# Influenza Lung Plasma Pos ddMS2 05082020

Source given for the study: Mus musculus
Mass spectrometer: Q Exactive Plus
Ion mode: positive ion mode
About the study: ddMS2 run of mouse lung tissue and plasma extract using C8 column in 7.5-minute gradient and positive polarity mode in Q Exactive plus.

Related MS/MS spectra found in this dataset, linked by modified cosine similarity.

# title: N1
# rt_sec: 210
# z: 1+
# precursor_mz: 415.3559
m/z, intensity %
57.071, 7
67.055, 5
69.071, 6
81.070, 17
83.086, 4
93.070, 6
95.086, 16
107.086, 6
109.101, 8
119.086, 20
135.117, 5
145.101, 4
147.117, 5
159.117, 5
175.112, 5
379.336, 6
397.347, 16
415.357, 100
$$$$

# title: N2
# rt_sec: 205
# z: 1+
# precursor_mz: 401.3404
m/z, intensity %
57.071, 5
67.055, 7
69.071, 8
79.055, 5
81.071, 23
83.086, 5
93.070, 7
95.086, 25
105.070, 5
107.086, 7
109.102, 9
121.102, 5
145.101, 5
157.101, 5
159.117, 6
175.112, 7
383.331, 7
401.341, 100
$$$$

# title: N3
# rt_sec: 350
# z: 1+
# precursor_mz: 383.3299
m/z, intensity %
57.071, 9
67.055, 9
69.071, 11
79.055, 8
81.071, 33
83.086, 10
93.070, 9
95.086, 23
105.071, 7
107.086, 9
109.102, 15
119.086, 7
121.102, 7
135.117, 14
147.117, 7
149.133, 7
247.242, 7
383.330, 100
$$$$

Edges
N2 vs N3: delta m/z 18.010, +H2O
N1 vs N2: delta m/z 14.015, +CH2

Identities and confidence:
N3: [M+H-H2O]+ of C27H44O2. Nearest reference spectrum Calcidiol, C=C1CCC(O)CC1=CC=C1CCCC2(C)C1CCC2C(C)CCCC(C)(C)O; the fit is partial, so an isomer is as likely. (Lipids and lipid-like molecules > Steroids and steroid derivatives)
N2: Ion C27H45O2+, likely [M+H]+ of C27H44O2; structure open. Likely class: Steroids and steroid derivatives.
N1: Composition C28H47O2+; not identified further.
